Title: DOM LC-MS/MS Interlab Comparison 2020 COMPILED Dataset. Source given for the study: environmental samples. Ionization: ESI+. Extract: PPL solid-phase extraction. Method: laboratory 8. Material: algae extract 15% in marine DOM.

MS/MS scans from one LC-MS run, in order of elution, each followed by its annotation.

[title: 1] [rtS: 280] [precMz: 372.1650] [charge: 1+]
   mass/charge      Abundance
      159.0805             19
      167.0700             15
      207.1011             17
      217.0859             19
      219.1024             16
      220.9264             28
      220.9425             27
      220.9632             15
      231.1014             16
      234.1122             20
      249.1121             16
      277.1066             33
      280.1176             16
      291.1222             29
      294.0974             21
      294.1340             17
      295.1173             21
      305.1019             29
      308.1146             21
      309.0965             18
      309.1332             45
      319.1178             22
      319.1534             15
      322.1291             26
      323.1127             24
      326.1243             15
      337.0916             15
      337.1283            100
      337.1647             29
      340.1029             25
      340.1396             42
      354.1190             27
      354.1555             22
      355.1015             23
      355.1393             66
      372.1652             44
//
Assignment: Ion formula C17H26NO8+; adduct and structure open.
Peaks: m/z 372.1652 C17H26NO8+ (precursor); m/z 355.1393 C17H23O8+ (NH3 lost); m/z 354.1555 C17H24NO7+ (H2O lost); m/z 340.1396 C16H22NO7+ (CH4O lost); m/z 337.1283 C17H21O7+ (H2O + NH3 lost); m/z 326.1243 C15H20NO7+ (C2H6O lost); m/z 323.1127 C16H19O7+ (CH7NO lost); m/z 322.1291 C16H20NO6+ (CH6O2 lost); m/z 319.1178 C17H19O6+ (2 H2O + NH3 lost); m/z 309.1332 C16H21O6+ (CH5NO2 lost); m/z 308.1146 C15H18NO6+ (C2H8O2 lost); m/z 305.1019 C16H17O6+ (CH9NO2 lost); m/z 295.1173 C15H19O6+ (C2H7NO2 lost); m/z 294.1340 C15H20NO5+ (C2H6O3 lost); m/z 294.0974 C14H16NO6+ (C3H10O2 lost); m/z 280.1176 C14H18NO5+ (C3H8O3 lost); m/z 249.1121 C14H17O4+; m/z 234.1122 C13H16NO3+; m/z 231.1014 C14H15O3+; m/z 219.1024 C13H15O3+; m/z 207.1011 C12H15O3+; m/z 167.0700 C9H11O3+; m/z 159.0805 C11H11O+

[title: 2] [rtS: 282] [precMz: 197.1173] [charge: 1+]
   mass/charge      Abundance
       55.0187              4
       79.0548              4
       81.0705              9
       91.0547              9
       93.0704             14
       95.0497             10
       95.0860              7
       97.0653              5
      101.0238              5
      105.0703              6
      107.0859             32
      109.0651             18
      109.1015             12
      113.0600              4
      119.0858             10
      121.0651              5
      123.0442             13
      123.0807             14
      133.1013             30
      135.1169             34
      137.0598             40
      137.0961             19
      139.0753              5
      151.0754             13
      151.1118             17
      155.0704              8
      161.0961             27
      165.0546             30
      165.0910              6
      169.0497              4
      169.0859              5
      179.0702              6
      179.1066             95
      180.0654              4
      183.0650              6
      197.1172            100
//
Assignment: Ion formula C11H17O3+; adduct and structure open.
Peaks: m/z 197.1172 C11H17O3+ (precursor); m/z 179.1066 C11H15O2+ (H2O lost); m/z 169.0859 C9H13O3+ (C2H4 lost); m/z 165.0910 C10H13O2+ (CH4O lost); m/z 161.0961 C11H13O+ (2 H2O lost); m/z 155.0704 C8H11O3+ (C3H6 lost); m/z 151.1118 C10H15O+ (CH2O2 lost); m/z 151.0754 C9H11O2+ (C2H6O lost); m/z 139.0753 C8H11O2+ (C3H6O lost); m/z 137.0961 C9H13O+ (C2H4O2 lost); m/z 137.0598 C8H9O2+ (C3H8O lost); m/z 135.1169 C10H15+ (CH2O3 lost); m/z 133.1013 C10H13+ (CH2O2 + H2O lost); m/z 123.0807 C8H11O+ (C3H6O2 lost); m/z 123.0442 C7H7O2+ (C4H10O lost); m/z 121.0651 C8H9O+ (C3H8O2 lost); m/z 119.0858 C9H11+ (C2H6O3 lost); m/z 113.0600 C6H9O2+ (C5H8O lost); m/z 109.1015 C8H13+ (C3H4O3 lost); m/z 109.0651 C7H9O+ (C4H8O2 lost); m/z 107.0859 C8H11+ (C3H6O3 lost); m/z 105.0703 C8H9+ (C3H8O3 lost); m/z 101.0238 C4H5O3+ (C7H12 lost); m/z 97.0653 C6H9O+; m/z 95.0860 C7H11+; m/z 95.0497 C6H7O+; m/z 93.0704 C7H9+; m/z 91.0547 C7H7+; m/z 81.0705 C6H9+; m/z 79.0548 C6H7+

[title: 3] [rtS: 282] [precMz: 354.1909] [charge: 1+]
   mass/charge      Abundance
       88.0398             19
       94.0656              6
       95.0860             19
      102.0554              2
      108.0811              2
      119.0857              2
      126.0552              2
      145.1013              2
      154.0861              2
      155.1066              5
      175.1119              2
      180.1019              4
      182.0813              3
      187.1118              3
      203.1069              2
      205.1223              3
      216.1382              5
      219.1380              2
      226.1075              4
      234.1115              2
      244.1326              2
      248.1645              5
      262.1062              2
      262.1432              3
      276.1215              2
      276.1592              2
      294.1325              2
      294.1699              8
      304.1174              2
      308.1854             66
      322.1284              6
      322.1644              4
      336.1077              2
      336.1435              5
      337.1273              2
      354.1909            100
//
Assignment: Likely formula C18H27NO6 ([M+H]+, ion C18H28NO6+).
Peaks: m/z 354.1909 C18H28NO6+ (precursor); m/z 308.1854 C17H26NO4+ (CH2O2 lost); m/z 294.1699 C16H24NO4+ (C2H4O2 lost); m/z 248.1645 C15H22NO2+; m/z 226.1075 C11H16NO4+; m/z 216.1382 C14H18NO+; m/z 182.0813 C9H12NO3+; m/z 180.1019 C10H14NO2+; m/z 155.1066 C9H15O2+; m/z 95.0860 C7H11+; m/z 94.0656 C6H8N+; m/z 88.0398 C3H6NO2+

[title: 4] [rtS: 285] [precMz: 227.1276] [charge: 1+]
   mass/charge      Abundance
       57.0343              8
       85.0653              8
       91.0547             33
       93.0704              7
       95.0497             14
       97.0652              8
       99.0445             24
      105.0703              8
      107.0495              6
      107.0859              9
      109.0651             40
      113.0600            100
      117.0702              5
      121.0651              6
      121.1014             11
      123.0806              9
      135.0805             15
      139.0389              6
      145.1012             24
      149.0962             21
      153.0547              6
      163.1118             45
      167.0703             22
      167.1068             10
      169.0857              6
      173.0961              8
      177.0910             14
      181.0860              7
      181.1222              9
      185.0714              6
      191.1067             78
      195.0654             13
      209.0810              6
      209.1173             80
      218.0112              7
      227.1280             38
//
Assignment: Likely formula C12H18O4 ([M+H]+, ion C12H19O4+).
Peaks: m/z 227.1280 C12H19O4+ (precursor); m/z 209.1173 C12H17O3+ (H2O lost); m/z 191.1067 C12H15O2+ (2 H2O lost); m/z 181.1222 C11H17O2+ (CH2O2 lost); m/z 181.0860 C10H13O3+ (C2H6O lost); m/z 177.0910 C11H13O2+ (CH6O2 lost); m/z 173.0961 C12H13O+ (3 H2O lost); m/z 169.0857 C9H13O3+ (C3H6O lost); m/z 167.1068 C10H15O2+ (C2H4O2 lost); m/z 167.0703 C9H11O3+ (C3H8O lost); m/z 163.1118 C11H15O+ (CH2O2 + H2O lost); m/z 153.0547 C8H9O3+ (C4H10O lost); m/z 149.0962 C10H13O+ (C2H6O3 lost); m/z 145.1012 C11H13+ (CH6O4 lost); m/z 139.0389 C7H7O3+ (C5H12O lost); m/z 135.0805 C9H11O+ (C3H8O3 lost); m/z 123.0806 C8H11O+; m/z 121.1014 C9H13+; m/z 121.0651 C8H9O+; m/z 117.0702 C9H9+; m/z 113.0600 C6H9O2+; m/z 109.0651 C7H9O+; m/z 107.0859 C8H11+; m/z 107.0495 C7H7O+; m/z 105.0703 C8H9+; m/z 99.0445 C5H7O2+; m/z 97.0652 C6H9O+; m/z 95.0497 C6H7O+; m/z 93.0704 C7H9+; m/z 91.0547 C7H7+; m/z 85.0653 C5H9O+; m/z 57.0343 C3H5O+

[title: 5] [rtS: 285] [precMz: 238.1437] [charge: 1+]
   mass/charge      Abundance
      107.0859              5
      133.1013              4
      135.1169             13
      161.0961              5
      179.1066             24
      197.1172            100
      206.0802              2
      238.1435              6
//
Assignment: Ion formula C13H20NO3+; adduct and structure open.
Peaks: m/z 238.1435 C13H20NO3+ (precursor); m/z 197.1172 C11H17O3+ (C2H3N lost); m/z 179.1066 C11H15O2+ (C2H5NO lost); m/z 161.0961 C11H13O+ (C2H7NO2 lost); m/z 135.1169 C10H15+; m/z 107.0859 C8H11+

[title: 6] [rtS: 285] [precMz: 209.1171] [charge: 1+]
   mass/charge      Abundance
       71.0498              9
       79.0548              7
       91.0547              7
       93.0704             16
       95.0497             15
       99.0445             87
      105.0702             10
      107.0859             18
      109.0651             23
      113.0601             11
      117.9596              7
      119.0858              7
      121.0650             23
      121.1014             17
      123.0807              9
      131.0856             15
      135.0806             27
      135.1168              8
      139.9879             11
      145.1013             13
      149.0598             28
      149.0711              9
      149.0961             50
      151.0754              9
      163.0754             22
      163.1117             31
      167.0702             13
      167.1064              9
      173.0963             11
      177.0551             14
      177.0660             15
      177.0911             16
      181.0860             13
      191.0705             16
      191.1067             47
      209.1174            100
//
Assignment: Ion formula C12H17O3+; adduct and structure open. Possibly an in-source product of 4.
Peaks: m/z 209.1174 C12H17O3+ (precursor); m/z 191.1067 C12H15O2+ (H2O lost); m/z 181.0860 C10H13O3+ (C2H4 lost); m/z 177.0911 C11H13O2+ (CH4O lost); m/z 173.0963 C12H13O+ (2 H2O lost); m/z 167.1064 C10H15O2+ (C2H2O lost); m/z 167.0702 C9H11O3+ (C3H6 lost); m/z 163.1117 C11H15O+ (CH2O2 lost); m/z 163.0754 C10H11O2+ (C2H6O lost); m/z 151.0754 C9H11O2+ (C3H6O lost); m/z 149.0961 C10H13O+ (C2H4O2 lost); m/z 149.0598 C9H9O2+ (C3H8O lost); m/z 145.1013 C11H13+ (CH2O2 + H2O lost); m/z 135.1168 C10H15+ (C2H2O3 lost); m/z 135.0806 C9H11O+ (C3H6O2 lost); m/z 131.0856 C10H11+ (C2H6O3 lost); m/z 123.0807 C8H11O+ (C4H6O2 lost); m/z 121.1014 C9H13+ (C3H4O3 lost); m/z 121.0650 C8H9O+ (C4H8O2 lost); m/z 119.0858 C9H11+ (C3H6O3 lost); m/z 113.0601 C6H9O2+ (C6H8O lost); m/z 109.0651 C7H9O+; m/z 107.0859 C8H11+; m/z 105.0702 C8H9+; m/z 99.0445 C5H7O2+; m/z 95.0497 C6H7O+; m/z 93.0704 C7H9+; m/z 91.0547 C7H7+; m/z 79.0548 C6H7+; m/z 71.0498 C4H7O+

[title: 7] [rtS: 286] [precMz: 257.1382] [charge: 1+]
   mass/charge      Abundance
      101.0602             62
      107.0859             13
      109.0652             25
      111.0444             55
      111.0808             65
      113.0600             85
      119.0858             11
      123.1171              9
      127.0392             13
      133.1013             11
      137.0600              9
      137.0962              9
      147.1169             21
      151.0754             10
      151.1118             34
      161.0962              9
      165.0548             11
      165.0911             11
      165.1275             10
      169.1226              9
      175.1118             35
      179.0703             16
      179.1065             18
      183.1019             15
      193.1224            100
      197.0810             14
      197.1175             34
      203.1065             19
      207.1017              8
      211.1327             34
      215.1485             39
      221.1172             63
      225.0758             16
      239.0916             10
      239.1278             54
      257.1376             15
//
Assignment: Ion formula C13H21O5+; adduct and structure open.
Peaks: m/z 257.1376 C13H21O5+ (precursor); m/z 239.1278 C13H19O4+ (H2O lost); m/z 221.1172 C13H17O3+ (2 H2O lost); m/z 211.1327 C12H19O3+ (CH2O2 lost); m/z 207.1017 C12H15O3+ (CH6O2 lost); m/z 203.1065 C13H15O2+ (3 H2O lost); m/z 197.1175 C11H17O3+ (C2H4O2 lost); m/z 197.0810 C10H13O4+ (C3H8O lost); m/z 193.1224 C12H17O2+ (CH2O2 + H2O lost); m/z 183.1019 C10H15O3+ (C3H6O2 lost); m/z 179.1065 C11H15O2+ (C2H6O3 lost); m/z 179.0703 C10H11O3+ (C3H10O2 lost); m/z 175.1118 C12H15O+ (CH6O4 lost); m/z 169.1226 C10H17O2+ (C3H4O3 lost); m/z 165.1275 C11H17O+ (C2H4O4 lost); m/z 165.0911 C10H13O2+ (C3H8O3 lost); m/z 161.0962 C11H13O+ (C2H8O4 lost); m/z 151.1118 C10H15O+; m/z 151.0754 C9H11O2+; m/z 147.1169 C11H15+; m/z 137.0962 C9H13O+; m/z 137.0600 C8H9O2+; m/z 133.1013 C10H13+; m/z 127.0392 C6H7O3+; m/z 123.1171 C9H15+; m/z 119.0858 C9H11+; m/z 113.0600 C6H9O2+; m/z 111.0808 C7H11O+; m/z 111.0444 C6H7O2+; m/z 109.0652 C7H9O+; m/z 107.0859 C8H11+; m/z 101.0602 C5H9O2+

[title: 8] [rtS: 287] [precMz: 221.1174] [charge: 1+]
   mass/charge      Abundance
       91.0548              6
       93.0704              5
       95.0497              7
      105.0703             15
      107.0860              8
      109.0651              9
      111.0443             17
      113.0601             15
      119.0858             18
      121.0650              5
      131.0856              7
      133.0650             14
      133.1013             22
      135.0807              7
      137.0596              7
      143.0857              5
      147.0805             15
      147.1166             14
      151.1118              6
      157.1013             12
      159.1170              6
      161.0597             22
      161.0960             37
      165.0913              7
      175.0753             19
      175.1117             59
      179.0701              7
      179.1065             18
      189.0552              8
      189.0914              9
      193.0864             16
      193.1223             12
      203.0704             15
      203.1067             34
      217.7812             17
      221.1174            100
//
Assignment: Ion formula C13H17O3+; adduct and structure open. Possibly an in-source product of 7.
Peaks: m/z 221.1174 C13H17O3+ (precursor); m/z 203.1067 C13H15O2+ (H2O lost); m/z 193.1223 C12H17O2+ (CO lost); m/z 193.0864 C11H13O3+ (C2H4 lost); m/z 189.0914 C12H13O2+ (CH4O lost); m/z 179.1065 C11H15O2+ (C2H2O lost); m/z 179.0701 C10H11O3+ (C3H6 lost); m/z 175.1117 C12H15O+ (CH2O2 lost); m/z 175.0753 C11H11O2+ (C2H6O lost); m/z 165.0913 C10H13O2+ (C3H4O lost); m/z 161.0960 C11H13O+ (C2H4O2 lost); m/z 161.0597 C10H9O2+ (C3H8O lost); m/z 159.1170 C12H15+ (CH2O3 lost); m/z 157.1013 C12H13+ (CH2O2 + H2O lost); m/z 151.1118 C10H15O+ (C3H2O2 lost); m/z 147.1166 C11H15+ (C2H2O3 lost); m/z 147.0805 C10H11O+ (C3H6O2 lost); m/z 143.0857 C11H11+ (C2H6O3 lost); m/z 137.0596 C8H9O2+ (C5H8O lost); m/z 135.0807 C9H11O+ (C4H6O2 lost); m/z 133.1013 C10H13+ (C3H4O3 lost); m/z 133.0650 C9H9O+ (C4H8O2 lost); m/z 131.0856 C10H11+ (C3H6O3 lost); m/z 121.0650 C8H9O+; m/z 119.0858 C9H11+; m/z 113.0601 C6H9O2+; m/z 111.0443 C6H7O2+; m/z 109.0651 C7H9O+; m/z 107.0860 C8H11+; m/z 105.0703 C8H9+; m/z 95.0497 C6H7O+; m/z 93.0704 C7H9+; m/z 91.0548 C7H7+

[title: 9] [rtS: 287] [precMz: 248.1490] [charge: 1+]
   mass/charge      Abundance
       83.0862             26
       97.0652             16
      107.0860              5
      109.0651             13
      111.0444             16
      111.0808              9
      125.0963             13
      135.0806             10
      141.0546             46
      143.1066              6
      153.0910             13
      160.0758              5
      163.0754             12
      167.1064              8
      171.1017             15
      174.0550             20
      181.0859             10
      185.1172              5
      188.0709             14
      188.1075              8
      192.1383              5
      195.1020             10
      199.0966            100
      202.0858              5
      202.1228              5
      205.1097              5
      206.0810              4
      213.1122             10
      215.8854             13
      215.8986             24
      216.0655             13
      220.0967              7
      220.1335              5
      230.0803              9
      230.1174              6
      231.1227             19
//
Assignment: Likely formula C11H18O5 ([M+NH4]+, ion C11H22NO5+).
Peaks: m/z 231.1227 C11H19O5+ (NH3 lost); m/z 213.1122 C11H17O4+ (H2O + NH3 lost); m/z 199.0966 C10H15O4+ (CH7NO lost); m/z 195.1020 C11H15O3+ (2 H2O + NH3 lost); m/z 185.1172 C10H17O3+ (CH5NO2 lost); m/z 181.0859 C10H13O3+ (CH9NO2 lost); m/z 171.1017 C9H15O3+ (C2H7NO2 lost); m/z 167.1064 C10H15O2+ (CH7NO3 lost); m/z 163.0754 C10H11O2+ (CH11NO3 lost); m/z 160.0758 C10H10NO+ (CH12O4 lost); m/z 153.0910 C9H13O2+ (C2H9NO3 lost); m/z 143.1066 C8H15O2+; m/z 135.0806 C9H11O+; m/z 125.0963 C8H13O+; m/z 111.0808 C7H11O+; m/z 111.0444 C6H7O2+; m/z 109.0651 C7H9O+; m/z 107.0860 C8H11+; m/z 97.0652 C6H9O+; m/z 83.0862 C6H11+

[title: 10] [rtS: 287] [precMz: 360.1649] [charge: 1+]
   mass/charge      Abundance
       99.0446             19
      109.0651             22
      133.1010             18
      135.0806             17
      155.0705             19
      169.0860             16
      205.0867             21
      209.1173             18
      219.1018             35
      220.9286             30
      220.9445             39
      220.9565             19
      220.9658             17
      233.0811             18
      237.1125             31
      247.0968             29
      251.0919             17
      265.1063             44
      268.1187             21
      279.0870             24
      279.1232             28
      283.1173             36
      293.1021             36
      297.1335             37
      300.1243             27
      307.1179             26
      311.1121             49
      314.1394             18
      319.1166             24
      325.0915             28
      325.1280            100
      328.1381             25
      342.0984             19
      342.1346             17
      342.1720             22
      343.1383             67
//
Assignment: Ion formula C16H26NO8+; adduct and structure open.
Peaks: m/z 325.1280 C16H21O7+ (H2O + NH3 lost); m/z 307.1179 C16H19O6+ (2 H2O + NH3 lost); m/z 297.1335 C15H21O6+ (CH5NO2 lost); m/z 293.1021 C15H17O6+ (CH9NO2 lost); m/z 283.1173 C14H19O6+ (C2H7NO2 lost); m/z 279.1232 C15H19O5+ (CH7NO3 lost); m/z 279.0870 C14H15O6+ (C2H11NO2 lost); m/z 268.1187 C13H18NO5+ (C3H8O3 lost); m/z 251.0919 C13H15O5+; m/z 247.0968 C14H15O4+; m/z 237.1125 C13H17O4+; m/z 233.0811 C13H13O4+; m/z 219.1018 C13H15O3+; m/z 209.1173 C12H17O3+; m/z 169.0860 C9H13O3+; m/z 155.0705 C8H11O3+; m/z 135.0806 C9H11O+; m/z 133.1010 C10H13+; m/z 109.0651 C7H9O+; m/z 99.0446 C5H7O2+

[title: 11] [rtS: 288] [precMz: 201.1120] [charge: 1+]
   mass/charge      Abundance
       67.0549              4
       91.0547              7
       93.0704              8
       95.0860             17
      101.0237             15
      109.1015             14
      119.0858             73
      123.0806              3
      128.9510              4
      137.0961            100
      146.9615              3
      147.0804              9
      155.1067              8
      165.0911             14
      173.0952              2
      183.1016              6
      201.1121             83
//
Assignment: Ion formula C10H17O4+; adduct and structure open.
Peaks: m/z 201.1121 C10H17O4+ (precursor); m/z 183.1016 C10H15O3+ (H2O lost); m/z 165.0911 C10H13O2+ (2 H2O lost); m/z 155.1067 C9H15O2+ (CH2O2 lost); m/z 147.0804 C10H11O+ (3 H2O lost); m/z 137.0961 C9H13O+ (CH2O2 + H2O lost); m/z 119.0858 C9H11+ (CH6O4 lost); m/z 109.1015 C8H13+ (C2H4O4 lost); m/z 101.0237 C4H5O3+; m/z 95.0860 C7H11+; m/z 93.0704 C7H9+; m/z 91.0547 C7H7+

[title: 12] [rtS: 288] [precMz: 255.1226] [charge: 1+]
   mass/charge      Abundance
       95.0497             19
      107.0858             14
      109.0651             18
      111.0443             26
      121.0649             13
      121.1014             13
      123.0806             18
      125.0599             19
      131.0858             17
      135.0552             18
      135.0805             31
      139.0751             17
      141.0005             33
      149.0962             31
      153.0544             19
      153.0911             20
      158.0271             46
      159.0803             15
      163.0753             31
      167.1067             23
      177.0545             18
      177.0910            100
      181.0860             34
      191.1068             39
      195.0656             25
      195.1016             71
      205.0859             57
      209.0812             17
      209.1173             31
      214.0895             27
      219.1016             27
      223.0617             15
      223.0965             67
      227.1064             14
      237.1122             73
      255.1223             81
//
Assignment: Likely formula C13H18O5 ([M+H]+, ion C13H19O5+).
Peaks: m/z 255.1223 C13H19O5+ (precursor); m/z 237.1122 C13H17O4+ (H2O lost); m/z 223.0965 C12H15O4+ (CH4O lost); m/z 219.1016 C13H15O3+ (2 H2O lost); m/z 209.1173 C12H17O3+ (CH2O2 lost); m/z 209.0812 C11H13O4+ (C2H6O lost); m/z 205.0859 C12H13O3+ (CH6O2 lost); m/z 195.1016 C11H15O3+ (C2H4O2 lost); m/z 195.0656 C10H11O4+ (C3H8O lost); m/z 191.1068 C12H15O2+ (CH2O2 + H2O lost); m/z 181.0860 C10H13O3+ (C3H6O2 lost); m/z 177.0910 C11H13O2+ (C2H6O3 lost); m/z 177.0545 C10H9O3+ (C3H10O2 lost); m/z 167.1067 C10H15O2+ (C3H4O3 lost); m/z 163.0753 C10H11O2+ (C3H8O3 lost); m/z 159.0803 C11H11O+ (C2H8O4 lost); m/z 153.0911 C9H13O2+; m/z 153.0544 C8H9O3+; m/z 149.0962 C10H13O+; m/z 139.0751 C8H11O2+; m/z 135.0805 C9H11O+; m/z 131.0858 C10H11+; m/z 125.0599 C7H9O2+; m/z 123.0806 C8H11O+; m/z 121.1014 C9H13+; m/z 121.0649 C8H9O+; m/z 111.0443 C6H7O2+; m/z 109.0651 C7H9O+; m/z 107.0858 C8H11+; m/z 95.0497 C6H7O+

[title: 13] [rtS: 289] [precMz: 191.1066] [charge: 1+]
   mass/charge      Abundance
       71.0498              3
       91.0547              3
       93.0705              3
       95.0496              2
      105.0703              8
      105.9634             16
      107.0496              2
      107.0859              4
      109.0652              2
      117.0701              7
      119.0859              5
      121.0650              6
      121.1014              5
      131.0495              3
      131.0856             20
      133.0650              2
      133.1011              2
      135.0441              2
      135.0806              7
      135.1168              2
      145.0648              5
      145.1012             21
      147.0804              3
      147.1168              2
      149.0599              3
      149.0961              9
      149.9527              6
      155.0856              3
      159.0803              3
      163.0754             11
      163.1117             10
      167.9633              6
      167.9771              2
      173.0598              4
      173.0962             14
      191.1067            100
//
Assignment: Ion formula C12H15O2+; adduct and structure open. Possibly an in-source product of 12.
Peaks: m/z 191.1067 C12H15O2+ (precursor); m/z 173.0962 C12H13O+ (H2O lost); m/z 163.1117 C11H15O+ (CO lost); m/z 163.0754 C10H11O2+ (C2H4 lost); m/z 159.0803 C11H11O+ (CH4O lost); m/z 155.0856 C12H11+ (2 H2O lost); m/z 149.0961 C10H13O+ (C2H2O lost); m/z 149.0599 C9H9O2+ (C3H6 lost); m/z 147.1168 C11H15+ (CO2 lost); m/z 147.0804 C10H11O+ (C2H4O lost); m/z 145.1012 C11H13+ (CH2O2 lost); m/z 145.0648 C10H9O+ (C2H6O lost); m/z 135.1168 C10H15+ (C2O2 lost); m/z 135.0806 C9H11O+ (C3H4O lost); m/z 135.0441 C8H7O2+ (C4H8 lost); m/z 133.1011 C10H13+ (C2H2O2 lost); m/z 133.0650 C9H9O+ (C3H6O lost); m/z 131.0856 C10H11+ (C2H4O2 lost); m/z 131.0495 C9H7O+ (C3H8O lost); m/z 121.1014 C9H13+ (C3H2O2 lost); m/z 121.0650 C8H9O+ (C4H6O lost); m/z 119.0859 C9H11+ (C3H4O2 lost); m/z 117.0701 C9H9+ (C3H6O2 lost); m/z 109.0652 C7H9O+ (C5H6O lost); m/z 107.0859 C8H11+ (C4H4O2 lost); m/z 107.0496 C7H7O+ (C5H8O lost); m/z 105.0703 C8H9+ (C4H6O2 lost); m/z 95.0496 C6H7O+ (C6H8O lost); m/z 93.0705 C7H9+ (C5H6O2 lost); m/z 91.0547 C7H7+; m/z 71.0498 C4H7O+

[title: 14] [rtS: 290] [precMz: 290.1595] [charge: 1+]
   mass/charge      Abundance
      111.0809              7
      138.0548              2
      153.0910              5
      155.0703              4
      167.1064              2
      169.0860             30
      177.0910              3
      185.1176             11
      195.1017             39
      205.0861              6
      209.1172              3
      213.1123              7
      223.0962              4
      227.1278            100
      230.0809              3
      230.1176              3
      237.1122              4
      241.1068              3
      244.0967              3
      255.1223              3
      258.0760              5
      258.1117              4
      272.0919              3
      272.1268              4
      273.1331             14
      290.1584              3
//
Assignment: Ion formula C13H24NO6+; adduct and structure open.
Peaks: m/z 290.1584 C13H24NO6+ (precursor); m/z 273.1331 C13H21O6+ (NH3 lost); m/z 237.1122 C13H17O4+ (2 H2O + NH3 lost); m/z 227.1278 C12H19O4+ (CH5NO2 lost); m/z 223.0962 C12H15O4+ (CH9NO2 lost); m/z 213.1123 C11H17O4+ (C2H7NO2 lost); m/z 205.0861 C12H13O3+ (CH11NO3 lost); m/z 195.1017 C11H15O3+ (C2H9NO3 lost); m/z 185.1176 C10H17O3+; m/z 169.0860 C9H13O3+; m/z 153.0910 C9H13O2+; m/z 111.0809 C7H11O+

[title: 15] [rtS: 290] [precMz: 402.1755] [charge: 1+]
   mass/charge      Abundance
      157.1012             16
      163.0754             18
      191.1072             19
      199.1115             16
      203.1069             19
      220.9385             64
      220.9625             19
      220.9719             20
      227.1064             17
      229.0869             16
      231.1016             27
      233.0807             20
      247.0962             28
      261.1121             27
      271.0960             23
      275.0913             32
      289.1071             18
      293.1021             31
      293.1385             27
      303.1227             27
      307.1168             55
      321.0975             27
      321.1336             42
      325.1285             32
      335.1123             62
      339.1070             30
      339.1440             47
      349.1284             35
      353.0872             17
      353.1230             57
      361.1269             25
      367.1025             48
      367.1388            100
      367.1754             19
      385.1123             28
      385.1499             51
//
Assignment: Likely formula C18H24O9 ([M+NH4]+, ion C18H28NO9+).
Peaks: m/z 385.1499 C18H25O9+ (NH3 lost); m/z 367.1388 C18H23O8+ (H2O + NH3 lost); m/z 353.1230 C17H21O8+ (CH7NO lost); m/z 349.1284 C18H21O7+ (2 H2O + NH3 lost); m/z 339.1440 C17H23O7+ (CH5NO2 lost); m/z 335.1123 C17H19O7+ (CH9NO2 lost); m/z 325.1285 C16H21O7+ (C2H7NO2 lost); m/z 321.1336 C17H21O6+ (CH7NO3 lost); m/z 321.0975 C16H17O7+ (C2H11NO2 lost); m/z 303.1227 C17H19O5+ (CH9NO4 lost); m/z 293.1385 C16H21O5+; m/z 293.1021 C15H17O6+; m/z 289.1071 C16H17O5+; m/z 275.0913 C15H15O5+; m/z 261.1121 C15H17O4+; m/z 227.1064 C15H15O2+; m/z 203.1069 C13H15O2+; m/z 199.1115 C14H15O+; m/z 191.1072 C12H15O2+; m/z 163.0754 C10H11O2+; m/z 157.1012 C12H13+

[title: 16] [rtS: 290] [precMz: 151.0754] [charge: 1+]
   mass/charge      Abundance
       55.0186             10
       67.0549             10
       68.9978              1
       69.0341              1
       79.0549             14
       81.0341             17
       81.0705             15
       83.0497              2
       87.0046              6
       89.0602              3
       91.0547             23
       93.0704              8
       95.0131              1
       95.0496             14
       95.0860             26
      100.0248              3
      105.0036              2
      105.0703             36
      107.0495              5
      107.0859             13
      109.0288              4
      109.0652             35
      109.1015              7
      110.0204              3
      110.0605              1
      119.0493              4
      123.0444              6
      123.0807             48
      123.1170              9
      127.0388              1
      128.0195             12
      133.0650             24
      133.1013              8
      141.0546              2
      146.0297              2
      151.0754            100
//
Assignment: Ion formula C9H11O2+; adduct and structure open.
Peaks: m/z 151.0754 C9H11O2+ (precursor); m/z 133.0650 C9H9O+ (H2O lost); m/z 123.0807 C8H11O+ (CO lost); m/z 123.0444 C7H7O2+ (C2H4 lost); m/z 119.0493 C8H7O+ (CH4O lost); m/z 109.0652 C7H9O+ (C2H2O lost); m/z 109.0288 C6H5O2+ (C3H6 lost); m/z 107.0859 C8H11+ (CO2 lost); m/z 107.0495 C7H7O+ (C2H4O lost); m/z 105.0703 C8H9+ (CH2O2 lost); m/z 95.0860 C7H11+ (C2O2 lost); m/z 95.0496 C6H7O+ (C3H4O lost); m/z 93.0704 C7H9+ (C2H2O2 lost); m/z 91.0547 C7H7+ (C2H4O2 lost); m/z 83.0497 C5H7O+ (C4H4O lost); m/z 81.0705 C6H9+ (C3H2O2 lost); m/z 81.0341 C5H5O+ (C4H6O lost); m/z 79.0549 C6H7+ (C3H4O2 lost); m/z 67.0549 C5H7+ (C4H4O2 lost); m/z 55.0186 C3H3O+ (C6H8O lost)

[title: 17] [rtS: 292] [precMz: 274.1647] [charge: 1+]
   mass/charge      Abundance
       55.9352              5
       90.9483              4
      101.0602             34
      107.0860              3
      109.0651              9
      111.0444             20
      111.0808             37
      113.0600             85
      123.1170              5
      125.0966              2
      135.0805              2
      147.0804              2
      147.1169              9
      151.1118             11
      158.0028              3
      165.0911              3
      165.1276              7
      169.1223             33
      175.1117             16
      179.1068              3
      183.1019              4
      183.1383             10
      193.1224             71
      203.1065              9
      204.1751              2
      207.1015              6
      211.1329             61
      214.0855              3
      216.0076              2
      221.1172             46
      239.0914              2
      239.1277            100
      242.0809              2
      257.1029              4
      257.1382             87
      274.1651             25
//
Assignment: Ion formula C13H24NO5+; adduct and structure open.
Peaks: m/z 274.1651 C13H24NO5+ (precursor); m/z 257.1382 C13H21O5+ (NH3 lost); m/z 239.1277 C13H19O4+ (H2O + NH3 lost); m/z 221.1172 C13H17O3+ (2 H2O + NH3 lost); m/z 211.1329 C12H19O3+ (CH5NO2 lost); m/z 207.1015 C12H15O3+ (CH9NO2 lost); m/z 203.1065 C13H15O2+ (H9NO3 lost); m/z 193.1224 C12H17O2+ (CH7NO3 lost); m/z 183.1383 C11H19O2+ (C2H5NO3 lost); m/z 175.1117 C12H15O+ (CH9NO4 lost); m/z 169.1223 C10H17O2+; m/z 165.1276 C11H17O+; m/z 151.1118 C10H15O+; m/z 147.1169 C11H15+; m/z 123.1170 C9H15+; m/z 113.0600 C6H9O2+; m/z 111.0808 C7H11O+; m/z 111.0444 C6H7O2+; m/z 109.0651 C7H9O+; m/z 101.0602 C5H9O2+

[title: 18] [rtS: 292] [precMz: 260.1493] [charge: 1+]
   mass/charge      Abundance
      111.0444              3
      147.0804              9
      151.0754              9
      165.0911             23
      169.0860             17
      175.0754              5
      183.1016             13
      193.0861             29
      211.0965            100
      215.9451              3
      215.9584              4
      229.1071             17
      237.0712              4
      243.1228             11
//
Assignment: Ion formula C12H22NO5+; adduct and structure open.
Peaks: m/z 243.1228 C12H19O5+ (NH3 lost); m/z 229.1071 C11H17O5+ (CH5N lost); m/z 211.0965 C11H15O4+ (CH7NO lost); m/z 193.0861 C11H13O3+ (CH9NO2 lost); m/z 183.1016 C10H15O3+ (C2H7NO2 lost); m/z 175.0754 C11H11O2+ (CH11NO3 lost); m/z 169.0860 C9H13O3+ (C3H9NO2 lost); m/z 165.0911 C10H13O2+ (C2H9NO3 lost); m/z 151.0754 C9H11O2+; m/z 147.0804 C10H11O+
